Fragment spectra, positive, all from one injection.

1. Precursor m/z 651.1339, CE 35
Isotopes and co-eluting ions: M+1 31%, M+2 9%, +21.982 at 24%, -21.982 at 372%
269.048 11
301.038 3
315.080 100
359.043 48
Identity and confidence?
Not annotated. Elutes at 74 s.

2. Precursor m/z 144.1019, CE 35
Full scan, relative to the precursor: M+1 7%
42.034 13 C2H4N+
43.018 32 C2H3O+
55.054 5 C4H7+ loss of C3H7NO2
58.065 100 C3H8N+ loss of C4H6O2
59.068 63
59.967 5
71.049 11 C4H7O+ loss of C3H7NO
71.068 7
73.084 6
84.080 33 C5H10N+ loss of C2H4O2
85.028 6 C4H5O2+ loss of C3H9N
85.084 96
99.044 16 C5H7O2+ loss of C2H7N
99.099 5
102.055 12 C4H8NO2+ loss of C3H6
103.058 8
130.990 4
Which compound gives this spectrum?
The ion is C7H14NO2+. (p = 0.91). Elutes at 74 s.

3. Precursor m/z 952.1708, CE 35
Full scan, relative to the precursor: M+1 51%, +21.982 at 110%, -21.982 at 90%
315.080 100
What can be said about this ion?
Not annotated. Elutes at 74 s.

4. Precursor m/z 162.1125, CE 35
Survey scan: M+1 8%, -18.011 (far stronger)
43.018 66 C2H3O+
44.049 6 C2H6N+
56.049 3
56.965 4
57.033 16 C3H5O+
58.065 12 C3H8N+
59.073 8
60.081 100 C3H10N+
84.959 28
85.028 54 C4H5O2+ loss of C3H11NO
102.091 36 C5H12NO+ loss of C2H4O2
103.039 60 C4H7O3+ loss of C3H9N
162.112 56 C7H16NO3+ precursor
What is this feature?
The ion is C7H16NO3+. Likely class: Organonitrogen compounds. (p = 1.00). Elutes at 75 s.

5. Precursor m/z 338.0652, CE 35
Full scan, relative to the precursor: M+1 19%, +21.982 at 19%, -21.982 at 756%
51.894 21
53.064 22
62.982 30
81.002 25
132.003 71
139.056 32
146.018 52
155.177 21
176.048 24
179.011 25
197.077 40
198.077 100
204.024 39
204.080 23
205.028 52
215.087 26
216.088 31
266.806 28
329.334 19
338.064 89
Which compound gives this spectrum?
Unknown. Elutes at 75 s.

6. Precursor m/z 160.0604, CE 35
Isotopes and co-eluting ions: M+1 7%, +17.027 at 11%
42.034 56 C2H4N+
45.033 19 C2H5O+
56.049 100 C3H6N+
58.029 5 C2H4NO+
60.044 36 C2H6NO+
70.065 4
72.937 3
74.060 40 C3H8NO+ loss of C3H2O3
86.060 83 C4H8NO+ loss of C2H2O3
88.039 33 C3H6NO2+ loss of C3H4O2
101.047 3
102.055 10 C4H8NO2+ loss of C2H2O2
114.055 32 C5H8NO2+ loss of CH2O2
132.065 44 C5H10NO3+ loss of CO
160.060 9 C6H10NO4+ precursor
What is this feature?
The ion is C6H10NO4+. Likely class: Carboxylic acids and derivatives. Possibly formed in the source. (p = 0.99). Elutes at 75 s.

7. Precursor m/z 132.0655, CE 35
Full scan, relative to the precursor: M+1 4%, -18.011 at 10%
41.038 3
42.034 60 C2H4N+ loss of C3H6O3
43.029 11
44.049 67 C2H6N+ loss of C3H4O3
45.033 80 C2H5O+ loss of C3H5NO2
56.049 90 C3H6N+ loss of C2H4O3
58.065 12 C3H8N+ loss of C2H2O3
60.044 18 C2H6NO+ loss of C3H4O2
68.049 6 C4H6N+ loss of CH2O2 + H2O
72.937 5
74.060 100 C3H8NO+ loss of C2H2O2
86.060 37 C4H8NO+ loss of CH2O2
86.096 7
88.039 7 C3H6NO2+ loss of C2H4O
90.055 30 C3H8NO2+ loss of C2H2O
102.055 14 C4H8NO2+ loss of CH2O
132.065 13 C5H10NO3+ precursor
What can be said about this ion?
The ion is C5H10NO3+. (p = 0.90). Elutes at 75 s.

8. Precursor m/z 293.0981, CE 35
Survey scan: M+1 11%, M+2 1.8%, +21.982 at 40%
56.049 6 C3H6N+
60.044 5 C2H6NO+
74.060 12 C3H8NO+
86.060 21 C4H8NO+
88.039 9 C3H6NO2+
102.055 6 C4H8NO2+
114.055 15 C5H8NO2+
132.065 84 C5H10NO3+
160.060 100 C6H10NO4+ from *CCN(CC(=O)O)CC(=O)O
What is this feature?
[M+H]+ of EDTA (C10H16N2O8); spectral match. O=C(O)CN(CCN(CC(=O)O)CC(=O)O)CC(=O)O. Elutes at 76 s.

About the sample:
Organism: Homo sapiens
Instrument: Thermo Orbitrap Fusion Lumos Tribrid
This injection: material: bone marrow serum; clinical group: leukemia, short-term responder to CD19 CAR T therapy; treatment: CD19 CAR T cell therapy; time: day 28 after CAR T infusion; method: reversed-phase positive; outcome: Short term responders
Title: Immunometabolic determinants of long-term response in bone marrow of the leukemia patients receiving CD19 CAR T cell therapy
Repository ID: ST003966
